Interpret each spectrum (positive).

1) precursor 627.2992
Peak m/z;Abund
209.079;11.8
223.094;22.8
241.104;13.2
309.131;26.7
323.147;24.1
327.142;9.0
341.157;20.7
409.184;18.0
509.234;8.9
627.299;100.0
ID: Likely formula C29H48O13 ([M+Na]+, ion C29H48NaO13+). RT = 4.7 min

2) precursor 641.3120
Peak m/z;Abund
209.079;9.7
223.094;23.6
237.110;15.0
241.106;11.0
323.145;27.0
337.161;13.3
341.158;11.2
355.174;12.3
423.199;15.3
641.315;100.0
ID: Likely formula C30H50O13 ([M+Na]+, ion C30H50NaO13+). RT = 4.9 min

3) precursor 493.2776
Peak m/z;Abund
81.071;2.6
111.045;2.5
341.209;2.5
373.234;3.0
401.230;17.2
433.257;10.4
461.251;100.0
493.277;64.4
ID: Likely formula C25H42O8 ([M+Na]+, ion C25H42NaO8+). RT = 4.7 min

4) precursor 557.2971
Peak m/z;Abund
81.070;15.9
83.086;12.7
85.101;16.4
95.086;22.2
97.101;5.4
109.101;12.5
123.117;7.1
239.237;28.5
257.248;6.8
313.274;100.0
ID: Likely formula C25H48O11S ([M+H]+, ion C25H49O11S+). RT = 4.8 min

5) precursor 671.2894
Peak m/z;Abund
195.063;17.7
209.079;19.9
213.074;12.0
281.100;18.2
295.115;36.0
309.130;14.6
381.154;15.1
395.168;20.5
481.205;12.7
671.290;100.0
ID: Likely formula C30H48O15 ([M+Na]+, ion C30H48NaO15+). RT = 4.6 min

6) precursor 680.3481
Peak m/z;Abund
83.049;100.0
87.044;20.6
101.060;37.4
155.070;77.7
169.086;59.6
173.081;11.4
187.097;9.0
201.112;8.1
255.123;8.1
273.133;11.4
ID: Likely formula C31H50O15 ([M+NH4]+, ion C31H54NO15+). RT = 4.8 min

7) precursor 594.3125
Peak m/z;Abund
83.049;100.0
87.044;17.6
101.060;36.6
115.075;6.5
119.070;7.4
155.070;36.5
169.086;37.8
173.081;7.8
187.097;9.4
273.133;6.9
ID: Likely formula C27H44O13 ([M+NH4]+, ion C27H48NO13+). RT = 4.6 min

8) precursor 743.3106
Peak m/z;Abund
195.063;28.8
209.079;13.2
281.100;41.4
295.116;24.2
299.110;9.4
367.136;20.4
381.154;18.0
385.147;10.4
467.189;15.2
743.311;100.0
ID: Likely formula C33H52O17 ([M+Na]+, ion C33H52NaO17+). Class: Carboxylic acids and derivatives. RT = 4.7 min.
Structure candidates for C33H52O17 [M+Na]+, most likely first: COC(=O)CC(C)OC(=O)CC(C)OC(=O)CC(C)OC(=O)CC(C)OC(=O)CC(C)OC(=O)CC(C)OC(=O)CC(C)OC(=O)CC(C)O (in silico) (0.16); other (0.84)

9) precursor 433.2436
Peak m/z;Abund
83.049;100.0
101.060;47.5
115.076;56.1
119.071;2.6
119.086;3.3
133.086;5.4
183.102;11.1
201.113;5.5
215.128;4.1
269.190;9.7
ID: Ion formula C21H37O9+; adduct and structure open. RT = 4.6 min

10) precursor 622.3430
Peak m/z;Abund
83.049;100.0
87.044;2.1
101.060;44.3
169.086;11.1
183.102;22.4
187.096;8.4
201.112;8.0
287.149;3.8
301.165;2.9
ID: Likely formula C29H48O13 ([M+NH4]+, ion C29H52NO13+). RT = 4.7 min

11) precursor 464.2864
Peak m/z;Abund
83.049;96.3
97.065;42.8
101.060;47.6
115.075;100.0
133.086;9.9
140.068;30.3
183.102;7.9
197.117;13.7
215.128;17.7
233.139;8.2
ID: Likely formula C22H38O9 ([M+NH4]+, ion C22H42NO9+). RT = 4.9 min

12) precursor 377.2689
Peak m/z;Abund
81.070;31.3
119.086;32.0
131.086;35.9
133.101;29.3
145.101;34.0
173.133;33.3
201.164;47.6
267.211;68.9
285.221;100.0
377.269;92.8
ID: Ion formula C23H37O4+; adduct and structure open. RT = 4.8 min

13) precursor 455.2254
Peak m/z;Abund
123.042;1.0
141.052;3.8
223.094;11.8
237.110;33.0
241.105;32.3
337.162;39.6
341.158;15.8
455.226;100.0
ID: Likely formula C21H36O9 ([M+Na]+, ion C21H36NaO9+). RT = 4.6 min

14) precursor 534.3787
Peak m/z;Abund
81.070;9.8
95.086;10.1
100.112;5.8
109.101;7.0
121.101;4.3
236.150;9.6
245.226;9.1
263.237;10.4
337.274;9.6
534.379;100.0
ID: Level 3: LDGTS 21:5 | C31H51NO6 | [M+H]+. The chain is known only by its carbons and double bonds. RT = 4.9 min

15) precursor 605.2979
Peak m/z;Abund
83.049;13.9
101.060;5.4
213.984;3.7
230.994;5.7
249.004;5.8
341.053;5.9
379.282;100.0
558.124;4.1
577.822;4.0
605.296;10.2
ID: Likely formula C27H50O11S ([M+Na]+, ion C27H50NaO11S+). RT = 5.0 min

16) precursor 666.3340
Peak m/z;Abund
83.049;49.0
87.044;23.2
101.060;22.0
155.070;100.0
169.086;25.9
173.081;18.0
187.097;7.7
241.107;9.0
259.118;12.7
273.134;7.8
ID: Likely formula C30H48O15 ([M+NH4]+, ion C30H52NO15+). RT = 4.6 min

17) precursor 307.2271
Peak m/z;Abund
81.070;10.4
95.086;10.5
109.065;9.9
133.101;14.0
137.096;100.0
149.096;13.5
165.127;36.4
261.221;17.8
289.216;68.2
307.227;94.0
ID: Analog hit: FA 18:2;O3 | [M+H-2H2O]+ | delta +14.0157 | +CH2. That gives C19H31O3+. The formula is firmer than the structure. RT = 4.8 min

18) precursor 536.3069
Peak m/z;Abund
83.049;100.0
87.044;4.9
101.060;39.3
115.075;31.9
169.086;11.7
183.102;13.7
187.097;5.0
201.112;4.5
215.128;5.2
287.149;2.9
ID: Likely formula C25H42O11 ([M+NH4]+, ion C25H46NO11+). RT = 4.8 min

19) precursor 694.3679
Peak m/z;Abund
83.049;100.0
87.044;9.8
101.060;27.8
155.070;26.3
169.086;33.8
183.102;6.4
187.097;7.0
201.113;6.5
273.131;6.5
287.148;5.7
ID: Likely formula C32H52O15 ([M+NH4]+, ion C32H56NO15+). RT = 5.0 min

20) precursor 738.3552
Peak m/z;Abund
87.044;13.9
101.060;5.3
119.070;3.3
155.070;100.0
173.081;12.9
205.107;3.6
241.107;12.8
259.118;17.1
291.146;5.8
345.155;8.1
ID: Likely formula C33H52O17 ([M+NH4]+, ion C33H56NO17+). RT = 4.7 min.
Structure candidates for C33H52O17 [M+NH4]+, most likely first: COC(=O)CC(C)OC(=O)CC(C)OC(=O)CC(C)OC(=O)CC(C)OC(=O)CC(C)OC(=O)CC(C)OC(=O)CC(C)OC(=O)CC(C)O (in silico) (0.19); other (0.81)

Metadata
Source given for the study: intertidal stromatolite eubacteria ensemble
Mass spectrometer: Q Exactive
Study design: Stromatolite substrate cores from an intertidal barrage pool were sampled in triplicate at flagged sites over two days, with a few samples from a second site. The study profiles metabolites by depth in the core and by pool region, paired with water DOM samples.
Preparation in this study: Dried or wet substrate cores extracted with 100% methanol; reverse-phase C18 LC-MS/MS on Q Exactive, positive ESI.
Material: stromatolite substrate core
Extract: methanol (100%)
Core depth: top
Method: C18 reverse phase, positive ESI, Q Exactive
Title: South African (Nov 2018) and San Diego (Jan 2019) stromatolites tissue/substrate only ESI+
